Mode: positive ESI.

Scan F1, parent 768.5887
60.0815 51 C3H10N+
71.0735 37
86.0968 284 C5H12N+
98.9844 34
124.9998 201 C2H6O4P+
184.0732 999 C5H15NO4P+
185.0766 47
Identity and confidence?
[M+H]+ of PC O-36:4, C44H82NO7P (rule-based lipid annotation). Only the total of carbons and double bonds is known. Elutes at 4.4 min.

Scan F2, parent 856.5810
60.0814 57 C3H10N+
67.0549 80 C5H7+
71.0735 110
71.0860 36
79.0548 52 C6H7+
81.0703 70 C6H9+
86.0968 662 C5H12N+
87.1002 36
91.0545 98 C7H7+
93.0702 54 C7H9+
95.0859 57 C7H11+
98.9844 34
105.0701 44 C8H9+
124.9999 196
146.9817 315 C2H5NaO4P+
184.0732 999
185.0769 72
673.5148 215
674.5183 77
675.5284 52
797.5077 148 C45H75NaO8P+ (loss of C3H9N)
798.5090 55
799.5259 44 C45H77NaO8P+ (loss of C3H7N)
856.5770 84 precursor
Which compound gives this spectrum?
Composition C48H84NNaO8P+; not identified further. Elutes at 4.3 min.

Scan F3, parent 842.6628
60.0814 55 C3H10N+
71.0735 38
86.0968 315 C5H12N+
98.9845 35
124.9998 215 C2H6O4P+
184.0732 999 C5H15NO4P+
185.0767 55
Identity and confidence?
PC 40:2, C48H92NO8P, [M+H]+; phosphatidylcholine by its class-specific fragments. Only the total of carbons and double bonds is known. Elutes at 4.4 min.

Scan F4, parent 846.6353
60.0451 50 C2H6NO+
60.0814 45 C3H10N+
71.0734 39
86.0968 341 C5H12N+
98.9843 35
124.9998 228
184.0731 999
185.0768 76
282.2789 35
664.6224 38
Best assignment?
Composition C48H90NNaO7P+; not identified further. Another ion of the same compound would help confirm this. Elutes at 4.3 min.

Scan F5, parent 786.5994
60.0814 59 C3H10N+
71.0735 36
86.0968 294 C5H12N+
98.9844 33
124.9998 211 C2H6O4P+
184.0732 999 C5H15NO4P+
185.0768 58
What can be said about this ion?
phosphatidylcholine; PC 36:2; C44H84NO8P; [M+H]+. Only the total of carbons and double bonds is known. Elutes at 4.4 min.

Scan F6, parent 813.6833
60.0815 59 C3H10N+
71.0735 34
86.0968 308 C5H12N+
87.1001 34
98.9845 37
124.9999 228 C2H6O4P+
184.0732 999 C5H15NO4P+
185.0767 133
186.0777 41
Annotation?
Level 3: SM 42:2;O2 | C47H93N2O6P | [M+H]+. Elutes at 4.3 min.

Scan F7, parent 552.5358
55.0548 67 C4H7+
57.0705 105 C4H9+
60.0451 180 C2H6NO+
67.0547 79 C5H7+
71.0861 34
79.0546 81 C6H7+
81.0702 84 C6H9+
82.0656 265 C5H8N+
83.0858 63 C6H11+
93.0700 70 C7H9+
95.0857 93 C7H11+
96.0810 61 C6H10N+
250.2526 174 C17H32N+
252.2681 63 C17H34N+
264.2680 999 C18H34N+
265.2708 156
278.2831 145
282.2791 152 C18H36NO+
300.2883 69
534.5255 119 C35H68NO2+ (loss of H2O)
550.6286 185
Which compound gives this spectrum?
Cer 18:1;O2/17:0, C35H69NO3, [M+H]+; ceramide by its class-specific fragments. Double-bond positions are not determined. Elutes at 4.3 min.

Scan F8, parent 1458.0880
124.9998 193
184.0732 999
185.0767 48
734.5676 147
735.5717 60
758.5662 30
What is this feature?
No confident match or formula. Elutes at 4.3 min.

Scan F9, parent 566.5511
55.0549 33
56.0502 49 C3H6N+
57.0705 55 C4H9+
60.0452 32
67.0548 62 C5H7+
69.0704 49 C5H9+
79.0548 52 C6H7+
81.0703 56 C6H9+
82.0656 219 C5H8N+
83.0861 36
93.0703 41 C7H9+
95.0859 60 C7H11+
96.0810 51 C6H10N+
252.2678 71
262.2526 62 C18H32N+
263.2558 39
264.2680 999 C18H34N+
265.2716 187
282.2782 104
548.5398 110 C36H70NO2+ (loss of H2O)
549.5447 45
What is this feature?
ceramide; Cer 18:1;O2/18:0; C36H71NO3; [M+H]+. Elutes at 4.4 min.

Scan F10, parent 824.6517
60.0814 49 C3H10N+
71.0735 33
86.0968 287 C5H12N+
98.9845 34
124.9998 201 C2H6O4P+
184.0732 999 C5H15NO4P+
185.0768 57
Annotation?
ether phosphatidylcholine; PC O-40:4; C48H90NO7P; [M+H]+. Elutes at 4.4 min.

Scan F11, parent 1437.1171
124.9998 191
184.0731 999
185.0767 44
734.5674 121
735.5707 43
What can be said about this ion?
No confident match or formula. Elutes at 4.3 min.

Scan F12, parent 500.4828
67.0547 21 C5H7+
79.0549 18
82.0655 84 C5H8N+
93.0701 22 C7H9+
118.0652 38 C8H8N+
132.0806 26 C9H10N+
146.0961 48 C10H12N+
162.0912 66 C10H12NO+
176.1069 46 C11H14NO+
190.1222 94 C12H16NO+
264.2680 490 C18H34N+
361.2730 41
456.4576 68 C32H58N+ (loss of C2H4O)
500.4818 999 precursor
Identity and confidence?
C34H62NO+; most likely C34H65NO3 as [M+H-2H2O]+. No structure assigned. Elutes at 4.3 min.

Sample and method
Source: Mus musculus
Instrument: Q Exactive Plus
Run details: time: 10 days of treatment; health: uninfected; treatment: none (uninfected); intestine segment position: B; material: large intestine tissue
Dataset: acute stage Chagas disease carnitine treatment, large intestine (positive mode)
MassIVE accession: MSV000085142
